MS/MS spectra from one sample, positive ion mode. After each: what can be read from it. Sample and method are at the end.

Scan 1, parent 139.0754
[79.0544,16%] "C6H7+ loss of C2H4O2"; [81.0336,2%]; [81.0701,4%] "C6H9+ loss of C2H2O2"; [83.0492,23%] "C5H7O+ loss of C3H4O"; [83.0857,10%] "C6H11+ loss of C2O2"; [91.0543,16%] "C7H7+ loss of CH4O2"; [93.0335,3%]; [93.0699,54%] "C7H9+ loss of CH2O2";
[95.0125,3%]; [95.0491,24%] "C6H7O+ loss of C2H4O"; [95.0855,6%] "C7H11+ loss of CO2"; [97.0285,5%] "C5H5O2+ loss of C3H6"; [97.0648,85%] "C6H9O+ loss of C2H2O"; [103.0542,2%]; [109.0648,7%] "C7H9O+ loss of CH2O"; [111.0441,20%] "C6H7O2+ loss of C2H4";
[111.0804,64%] "C7H11O+ loss of CO"; [121.0284,3%]; [121.0396,8%]; [121.0648,27%] "C8H9O+ loss of H2O"; [121.1010,2%]; [139.0754,100%] "C8H11O2+ precursor"
Composition C8H11O2+; not identified further. Estimated probability 1.00. Retention 0.5 min.

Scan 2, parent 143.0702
[79.0544,16%] "C6H7+ loss of CH2O2 + H2O"; [81.0336,2%]; [81.0701,9%] "C6H9+ loss of CH2O3"; [83.0493,9%] "C5H7O+ loss of C2H4O2"; [85.0649,4%] "C5H9O+ loss of C2H2O2"; [95.0492,5%] "C6H7O+ loss of CH4O2"; [97.0285,6%] "C5H5O2+ loss of C2H6O"; [97.0648,73%] "C6H9O+ loss of CH2O2";
[97.1010,3%]; [99.0440,56%] "C5H7O2+ loss of C2H4O"; [101.0233,3%] "C4H5O3+ loss of C3H6"; [107.0492,3%]; [107.0855,4%]; [113.0597,7%] "C6H9O2+ loss of CH2O"; [115.0387,2%]; [115.0755,3%] "C6H11O2+ loss of CO";
[125.0236,3%]; [125.0597,40%] "C7H9O2+ loss of H2O"; [125.0955,4%]; [143.0702,100%] "C7H11O3+ precursor"
Composition C7H11O3+; not identified further. Estimated probability 0.99. Retention 0.6 min.

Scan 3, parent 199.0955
[79.0544,9%] "C6H7+ loss of C4H8O4"; [83.0492,7%] "C5H7O+ loss of C5H8O3"; [93.0698,35%] "C7H9+ loss of C3H6O4"; [95.0492,30%] "C6H7O+ loss of C4H8O3"; [97.0648,25%] "C6H9O+ loss of C4H6O3"; [99.0441,21%]; [107.0855,18%] "C8H11+ loss of C2H4O4"; [109.0647,24%] "C7H9O+ loss of C3H6O3";
[111.0803,44%] "C7H11O+ loss of C3H4O3"; [117.0697,7%] "C9H9+ loss of CH6O4"; [121.0648,23%] "C8H9O+ loss of C2H6O3"; [123.0438,7%] "C7H7O2+ loss of C3H8O2"; [125.0596,8%]; [125.0962,8%]; [135.0804,63%]; [139.0753,69%] "C8H11O2+ loss of C2H4O2";
[140.0467,13%]; [153.0546,8%]; [153.0913,23%] "C9H13O2+ loss of CH2O2"; [163.0752,41%] "C10H11O2+ loss of 2 H2O"; [181.0858,100%] "C10H13O3+ loss of H2O"; [199.0950,58%] "C10H15O4+ precursor"
Level 3: related to the [M+H]+ ion of 7,8-dihydroxy-3,5,7-trimethyl-8,8a-dihydro-1H-isochromen-6(7H)-one, CC1=CC2=C(C)C(=O)C(C)(O)C(O)C2CO1, with -C2H2 (-26.0157 Da). 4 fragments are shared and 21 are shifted. Likely C10H14O4, observed as [M+H]+. The link is tentative. Retention 0.6 min.

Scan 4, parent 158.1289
[84.0808,6%] "C5H10N+ loss of C2H6N2O"; [97.0075,3%]; [97.0285,2%]; [98.0315,4%]; [98.0599,5%] "C5H8NO+ loss of C2H8N2"; [99.0805,14%] "C6H11O+ loss of CH5N3"; [106.9917,6%]; [112.0869,100%] "C5H10N3+ loss of C2H6O";
[125.0026,7%]; [140.0699,3%]; [158.1289,19%] "C7H16N3O+ precursor"
Composition C7H16N3O+; not identified further. Estimated probability 0.98. Retention 0.6 min.

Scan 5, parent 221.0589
[107.0603,3%] "C6H7N2+ loss of C4H3ClN2"; [108.0681,5%]; [159.0789,1%]; [169.0632,3%]; [185.0821,21%] "C10H9N4+ loss of HCl"; [186.0900,56%] "C10H10N4+•"; [204.0316,2%]; [221.0589,100%] "C10H10ClN4+ precursor"
Composition C10H10ClN4+; not identified further. Estimated probability 1.00. Retention 0.6 min.

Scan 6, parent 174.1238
[86.0601,7%] "C4H8NO+ loss of C3H8N2O"; [87.0441,66%] "C4H7O2+ loss of C3H9N3"; [115.0753,100%] "C6H11O2+ loss of CH5N3"; [128.0818,7%] "C5H10N3O+ loss of C2H6O"; [132.1019,6%] "C6H14NO2+ loss of CH2N2"; [146.0921,3%]; [157.0969,3%]; [174.1237,81%] "C7H16N3O2+ precursor"
Ion C7H16N3O2+, likely [M+H]+ of C7H15N3O2; structure open. Likely class: Carboxylic acids and derivatives. Estimated probability 0.99. Retention 0.6 min.
Chance of each structure for C7H15N3O2 [M+H]+: ethyl 4-(diaminomethylideneamino)butanoate, CCOC(=O)CCCNC(=N)N (in silico) 0.17; something else 0.83

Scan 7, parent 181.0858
[79.0544,12%] "C6H7+ loss of C4H6O3"; [91.0542,8%]; [93.0699,22%] "C7H9+ loss of C3H4O3"; [95.0492,22%] "C6H7O+ loss of C4H6O2"; [97.0648,8%] "C6H9O+ loss of C4H4O2"; [99.0441,40%]; [107.0492,8%] "C7H7O+ loss of C3H6O2"; [107.0855,25%] "C8H11+ loss of C2H2O3";
[109.0648,7%]; [111.0805,13%] "C7H11O+ loss of C3H2O2"; [117.0698,13%]; [121.0648,43%] "C8H9O+ loss of C2H4O2"; [121.1010,7%]; [123.0441,16%] "C7H7O2+ loss of C3H6O"; [135.0804,100%]; [137.0595,7%] "C8H9O2+ loss of C2H4O";
[139.0753,30%] "C8H11O2+ loss of C2H2O"; [153.0546,5%] "C8H9O3+ loss of C2H4"; [153.0909,8%] "C9H13O2+ loss of CO"; [163.0754,58%] "C10H11O2+ loss of H2O"; [163.1113,7%]; [181.0858,89%] "C10H13O3+ precursor"
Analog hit: 3,4-dihydroxyphenylglycol | OCC(O)c1ccc(O)c(O)c1 | [M+H-H2O]+ | delta +28.0313 | +C2H4. 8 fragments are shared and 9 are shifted. Ion formula C10H13O3+. The scaffold is a hypothesis. May be an in-source fragment of scan 3. Retention 0.6 min.

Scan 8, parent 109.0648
[79.0544,47%] "C6H7+ loss of CH2O"; [81.0337,18%] "C5H5O+ loss of C2H4"; [81.0700,53%] "C6H9+ loss of CO"; [91.0542,4%] "C7H7+ loss of H2O"; [94.0413,3%]; [95.0492,2%]; [107.0490,1%]; [109.0648,100%] "C7H9O+ precursor"
Composition C7H9O+; not identified further. Estimated probability 1.00. Retention 0.6 min.

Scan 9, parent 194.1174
[80.0499,1%]; [87.0445,1%] "C4H7O2+ loss of C7H9N"; [94.0652,1%] "C6H8N+ loss of C5H8O2"; [107.0491,2%] "C7H7O+ loss of C4H9NO"; [108.0804,1%]; [113.9638,1%]; [135.0440,34%] "C8H7O2+ loss of C3H9N"; [136.0755,2%] "C8H10NO+ loss of C3H6O";
[148.0755,2%] "C9H10NO+ loss of C2H6O"; [148.1117,9%] "C10H14N+ loss of CH2O2"; [152.0706,2%] "C8H10NO2+ loss of C3H6"; [166.0216,2%]; [166.0852,2%] "C9H12NO2+ loss of C2H4"; [176.0701,2%]; [176.1069,25%] "C11H14NO+ loss of H2O"; [189.0432,1%];
[194.1175,100%] "C11H16NO2+ precursor"
Ion C11H16NO2+, likely [M+H]+ of C11H15NO2; structure open. Estimated probability 0.84. Retention 0.7 min.
Chance of each structure for C11H15NO2 [M+H]+: 2-phenyl-2-(propylamino)acetic acid, CCCNC(C(=O)O)c1ccccc1 0.13; 2-phenyl-2-(trimethylazaniumyl)acetate, C[N+](C)(C)C(C(=O)[O-])c1ccccc1 0.07; something else 0.80

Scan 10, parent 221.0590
[107.0603,2%] "C6H7N2+ loss of C4H3ClN2"; [108.0682,5%]; [159.0792,1%]; [169.0631,2%]; [170.0707,1%]; [185.0820,19%] "C10H9N4+ loss of HCl"; [186.0899,50%] "C10H10N4+•"; [204.0324,2%];
[221.0588,100%] "C10H10ClN4+ precursor"
Ion C10H10ClN4+, likely [M+H]+ of C10H9ClN4; structure open. Estimated probability 0.98. Retention 0.7 min.
Chance of each structure for C10H9ClN4 [M+H]+: 4-N-(6-chloropyridazin-3-yl)benzene-1,4-diamine, Nc1ccc(Nc2ccc(Cl)nn2)cc1 0.29; 4-N-(5-chloropyrimidin-2-yl)benzene-1,4-diamine, Nc1ccc(Nc2ncc(Cl)cn2)cc1 0.04; Nc1ccc(Nc2nccc(Cl)n2)cc1 (in silico) 0.03; something else 0.64

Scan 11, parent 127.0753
[79.0544,27%] "C6H7+ loss of CH4O2"; [81.0336,26%] "C5H5O+ loss of C2H6O"; [81.0700,100%] "C6H9+ loss of CH2O2"; [83.0492,23%] "C5H7O+ loss of C2H4O"; [85.0285,99%] "C4H5O2+ loss of C3H6"; [85.0648,25%] "C5H9O+ loss of C2H2O"; [97.0648,2%]; [99.0440,6%] "C5H7O2+ loss of C2H4";
[99.0803,30%] "C6H11O+ loss of CO"; [109.0284,18%]; [109.0647,48%] "C7H9O+ loss of H2O"; [109.1011,2%]; [127.0752,58%] "C7H11O2+ precursor"
Composition C7H11O2+; not identified further. Estimated probability 1.00. Retention 0.7 min.

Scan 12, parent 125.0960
[79.0544,35%] "C6H7+ loss of C2H6O"; [81.0336,1%]; [81.0700,20%] "C6H9+ loss of C2H4O"; [83.0492,40%] "C5H7O+ loss of C3H6"; [83.0855,3%] "C6H11+ loss of C2H2O"; [91.0542,6%] "C7H7+ loss of CH6O"; [95.0491,4%] "C6H7O+ loss of C2H6"; [95.0855,2%];
[97.0285,2%]; [97.0648,63%] "C6H9O+ loss of C2H4"; [97.1012,4%] "C7H13+ loss of CO"; [105.0698,4%]; [107.0490,4%]; [107.0855,57%] "C8H11+ loss of H2O"; [109.0648,3%] "C7H9O+ loss of CH4"; [110.0360,2%];
[111.0441,3%]; [125.0960,100%]
Composition C8H13O+; not identified further. Likely class: Organooxygen compounds. Estimated probability 1.00. Retention 0.8 min.

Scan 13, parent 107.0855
[79.0544,62%] "C6H7+ loss of C2H4"; [91.0542,100%] "C7H7+ loss of CH4"; [92.0620,4%]; [95.0491,8%]; [105.0699,44%]; [107.0855,95%] "C8H11+ precursor"
Composition C8H11+; not identified further. Estimated probability 1.00. Retention 0.8 min.

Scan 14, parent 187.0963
[79.0546,6%] "C6H7+ loss of C3H8O4"; [81.0701,64%] "C6H9+ loss of C3H6O4"; [85.0650,15%] "C5H9O+ loss of C4H6O3"; [95.0492,4%]; [95.0855,19%] "C7H11+ loss of C2H4O4"; [97.0648,10%] "C6H9O+ loss of C3H6O3"; [99.0441,6%] "C5H7O2+ loss of C4H8O2"; [99.0805,47%] "C6H11O+ loss of C3H4O3";
[105.0695,4%]; [109.0648,38%] "C7H9O+ loss of C2H6O3"; [113.0596,8%] "C6H9O2+ loss of C3H6O2"; [113.0962,5%] "C7H13O+ loss of C2H2O3"; [123.0805,31%]; [126.0918,5%]; [127.0753,36%] "C7H11O2+ loss of C2H4O2"; [129.0543,10%] "C6H9O3+ loss of C3H6O";
[141.0910,100%] "C8H13O2+ loss of CH2O2"; [145.1010,3%]; [151.0757,13%] "C9H11O2+ loss of 2 H2O"; [159.0803,4%]; [169.0858,28%] "C9H13O3+ loss of H2O"; [187.0959,12%] "C9H15O4+ precursor"
Ion C9H15O4+, likely [M+H]+ of C9H14O4; structure open. Estimated probability 0.96. Retention 0.8 min.

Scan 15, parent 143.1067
[79.0544,6%] "C6H7+ loss of C2H8O2"; [81.0700,8%] "C6H9+ loss of C2H6O2"; [83.0492,17%] "C5H7O+ loss of C3H8O"; [83.0856,18%] "C6H11+ loss of C2H4O2"; [85.0649,84%] "C5H9O+ loss of C3H6O"; [91.0542,2%]; [97.0647,2%]; [97.1012,40%] "C7H13+ loss of CH2O2";
[105.0696,2%]; [107.0855,100%] "C8H11+ loss of 2 H2O"; [125.0961,72%]; [143.1066,37%] "C8H15O2+ precursor"
Ion C8H15O2+, likely [M+H]+ of C8H14O2; structure open. Estimated probability 0.80. Retention 0.8 min.

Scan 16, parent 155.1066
[79.0544,7%] "C6H7+ loss of C3H8O2"; [81.0701,14%] "C6H9+ loss of C3H6O2"; [85.0648,14%] "C5H9O+ loss of C4H6O"; [93.0699,12%] "C7H9+ loss of C2H6O2"; [95.0491,28%] "C6H7O+ loss of C3H8O"; [95.0855,43%] "C7H11+ loss of C2H4O2"; [97.0648,89%] "C6H9O+ loss of C3H6O"; [99.0440,51%] "C5H7O2+ loss of C4H8";
[107.0854,4%] "C8H11+ loss of CH4O2"; [109.0648,25%] "C7H9O+ loss of C2H6O"; [109.1012,18%] "C8H13+ loss of CH2O2"; [111.0440,19%] "C6H7O2+ loss of C3H8"; [111.0804,13%] "C7H11O+ loss of C2H4O"; [113.0962,9%] "C7H13O+ loss of C2H2O"; [113.9635,10%]; [123.0439,4%];
[127.0751,7%] "C7H11O2+ loss of C2H4"; [137.0233,5%]; [137.0596,7%]; [137.0961,20%] "C9H13O+ loss of H2O"; [140.0467,16%]; [155.1066,100%] "C9H15O2+ precursor"
Composition C9H15O2+; not identified further. Estimated probability 1.00. Retention 0.8 min.

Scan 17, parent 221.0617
[105.0700,1%]; [107.0602,2%]; [108.0682,5%] "C6H8N2+•"; [119.0855,2%]; [133.1009,1%]; [135.0801,1%]; [147.0446,2%]; [147.0804,1%];
[159.0790,1%]; [161.0594,2%]; [161.0961,2%]; [169.0634,2%]; [170.0705,1%]; [175.1112,1%]; [179.1064,2%]; [185.0820,21%] "C10H9N4+ loss of HCl";
[186.0899,52%] "C10H10N4+•"; [203.1064,1%]; [221.0589,100%] "C10H10ClN4+ precursor"
Ion C10H10ClN4+, likely [M+H]+ of C10H9ClN4; structure open. Estimated probability 0.90. Retention 0.8 min.

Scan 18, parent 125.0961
[79.0544,12%] "C6H7+ loss of C2H6O"; [81.0700,13%] "C6H9+ loss of C2H4O"; [83.0492,42%] "C5H7O+ loss of C3H6"; [83.0856,4%] "C6H11+ loss of C2H2O"; [91.0542,6%] "C7H7+ loss of CH6O"; [95.0855,1%]; [97.0648,10%] "C6H9O+ loss of C2H4"; [97.1012,3%] "C7H13+ loss of CO";
[105.0699,5%]; [107.0855,62%] "C8H11+ loss of H2O"; [109.0647,3%] "C7H9O+ loss of CH4"; [125.0960,100%]
Composition C8H13O+; not identified further. Likely class: Organooxygen compounds. Estimated probability 1.00. Retention 0.9 min.

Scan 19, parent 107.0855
[79.0544,60%] "C6H7+ loss of C2H4"; [91.0542,100%] "C7H7+ loss of CH4"; [92.0619,3%]; [95.0491,5%]; [105.0699,42%]; [107.0854,94%] "C8H11+ precursor"
Composition C8H11+; not identified further. Estimated probability 1.00. Retention 0.9 min.
Chance of each structure for C8H12O [M+H-H2O]+: 2,5-dimethylcyclohexa-2,4-dien-1-ol, CC1=CC=C(C)C(O)C1 0.07; 1,5-dimethylcyclohexa-2,4-dien-1-ol, CC1=CC=CC(C)(O)C1 0.06; 1,4-dimethylcyclohexa-2,4-dien-1-ol, CC1=CCC(C)(O)C=C1 0.05; something else 0.82

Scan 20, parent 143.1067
[79.0544,6%] "C6H7+ loss of C2H8O2"; [81.0700,9%] "C6H9+ loss of C2H6O2"; [83.0493,16%] "C5H7O+ loss of C3H8O"; [83.0856,20%] "C6H11+ loss of C2H4O2"; [85.0649,83%] "C5H9O+ loss of C3H6O"; [91.0541,2%]; [97.1012,38%] "C7H13+ loss of CH2O2"; [105.0698,3%];
[107.0855,100%] "C8H11+ loss of 2 H2O"; [125.0960,75%]; [143.1066,34%] "C8H15O2+ precursor"
Ion C8H15O2+, likely [M+H]+ of C8H14O2; structure open. Estimated probability 0.80. Retention 0.9 min.

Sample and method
Organism listed for the study: Homo sapiens
Mass spectrometer: Q Exactive
Preparation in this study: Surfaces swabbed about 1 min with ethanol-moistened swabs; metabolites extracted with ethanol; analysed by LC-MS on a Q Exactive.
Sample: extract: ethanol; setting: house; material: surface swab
Title: Homechem LCMS data
Tags: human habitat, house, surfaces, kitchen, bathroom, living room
